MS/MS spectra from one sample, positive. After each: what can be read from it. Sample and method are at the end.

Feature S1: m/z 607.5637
607.565;100 C39H75O4+ (precursor), 551.323;1, 495.266;2, 267.268;12 C18H35O+,
249.257;4 C18H33+, 239.237;1, 193.195;1, 179.179;1,
165.163;1 C12H21+, 151.148;2 C11H19+, 137.132;7 C10H17+, 125.132;2 C9H17+,
123.117;12 C9H15+, 111.117;9 C8H15+, 109.101;19 C8H13+, 99.116;1,
97.101;14 C7H13+, 95.085;26 C7H11+
Annotation?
The ion is C39H75O4+. Confidence 1.00. It comes off at 65.2 min.

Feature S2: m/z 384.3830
384.382;100 C24H50NO2+ (precursor), 366.372;42 C24H48NO+, 356.379;6, 324.327;1,
296.294;1, 282.280;1, 268.262;1, 254.247;1,
240.232;1, 226.217;1, 212.200;1, 122.096;2 C8H12N+,
105.069;1, 103.075;1
Identity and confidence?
Tentative composition C24H50NO2+. Confidence 0.86. It comes off at 28.4 min.
Candidates for C24H49NO2 [M+H]+, with the chance of each: 0.07 NAE 22:0, CCCCCCCCCCCCCCCCCCCCCC(=O)NCCO | 0.06 CCCCCCNC(=O)CCCCCCCCCCC(O)CCCCCC (in silico) | 0.87 none of these

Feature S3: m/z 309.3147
309.314;100 C21H41O+ (precursor), 259.307;1, 235.243;1, 233.036;1,
231.251;1, 163.172;1, 149.132;1 C11H17+, 137.132;2 C10H17+,
135.851;1, 128.954;1, 123.117;6 C9H15+, 121.974;1,
111.117;2 C8H15+, 109.101;10 C8H13+, 97.101;6 C7H13+, 95.085;13 C7H11+
Which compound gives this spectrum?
The ion is C21H41O+. Confidence 0.99. It comes off at 34.6 min.

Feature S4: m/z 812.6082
812.608;16 C44H88NNaO8P+ (precursor), 753.531;22, 752.527;57, 751.520;4,
629.538;31, 628.534;99, 627.531;18, 607.557;14,
606.553;42, 605.550;12 C39H73O4+, 468.255;3, 467.253;3,
207.998;15 C3H8NNaO6P+, 185.077;5, 184.073;94, 148.986;2,
147.985;6, 146.982;100 C2H5NaO4P+
Identity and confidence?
Formula C44H88NO8P ([M+Na]+), rings plus double bonds: 2. No structure assigned. It comes off at 59.6 min.

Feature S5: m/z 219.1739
219.174;100 C15H23O+ (precursor), 211.181;1, 163.148;2 C12H19+, 149.132;3 C11H17+,
141.000;2, 135.116;3 C10H15+, 121.101;2 C9H13+
Best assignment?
The ion is C15H23O+. Confidence 1.00. It comes off at 34.6 min.
Candidates for C15H24O2 [M+H-H2O]+, with the chance of each: 0.16 Geranyl tiglate, CC=C(C)C(=O)OCC=C(C)CCC=C(C)C | 0.03 2,6-di-tert-butyl-4-methoxyphenol, COc1cc(C(C)(C)C)c(O)c(C(C)(C)C)c1 | 0.81 none of these

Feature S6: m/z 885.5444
625.515;5, 603.533;25, 441.236;3, 283.019;100 C6H13NaO9P+,
265.252;3, 265.008;4
What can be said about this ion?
C45H83NaO13P+; most likely C45H83O13P as [M+Na]+. No structure assigned. Class: Glycerophospholipids. Confidence 0.94. It comes off at 49.3 min.

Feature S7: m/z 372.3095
372.310;100 C21H42NO4+ (precursor), 313.237;22 C18H33O4+, 283.264;1, 229.219;1,
211.205;6 C14H27O+, 196.039;1, 144.102;4 C7H14NO2+, 111.117;1,
95.085;1
What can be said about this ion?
The ion is C21H42NO4+. Confidence 1.00. It comes off at 13.8 min.

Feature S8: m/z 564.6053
564.607;100 C38H78NO+ (precursor), 340.357;2 C22H46NO+, 312.326;8 C20H42NO+, 298.310;1 C19H40NO+,
284.331;2 C19H42N+, 284.295;10 C18H38NO+, 256.263;1 C16H34NO+
Which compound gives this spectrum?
C38H78NO+; most likely C38H77NO as [M+H]+. No structure assigned. Confidence 0.96. It comes off at 66.8 min.
Candidates for C38H77NO [M+H]+, with the chance of each: 0.28 N-octadecylicosanamide, CCCCCCCCCCCCCCCCCCCC(=O)NCCCCCCCCCCCCCCCCCC | 0.08 CCCCCCCCCCCCCCCCCCCCNC(=O)CCCCCCCCCCCCCCCCC (in silico) | 0.07 N-docosylhexadecanamide, CCCCCCCCCCCCCCCCCCCCCCNC(=O)CCCCCCCCCCCCCCC | 0.57 none of these

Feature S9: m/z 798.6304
186.077;5, 185.077;17, 184.073;100 C5H15NO4P+, 146.982;10,
125.000;8 C2H6O4P+
What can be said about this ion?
Lipid PC O-38:3 (C46H88NO7P, [M+H]+); chains and positions are not fixed. Confidence 0.92. It comes off at 57.2 min.

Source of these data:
Sample origin: Homo sapiens
Mass spectrometer: LTQ Orbitrap Velos
Preparation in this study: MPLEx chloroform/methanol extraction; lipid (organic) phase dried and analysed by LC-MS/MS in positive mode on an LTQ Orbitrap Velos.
Sample metadata: material: Calu-3 2B4 cells; treatment: MERS-CoV delta16 mutant infection; method: lipidomics, positive mode; time: 12 hours
Data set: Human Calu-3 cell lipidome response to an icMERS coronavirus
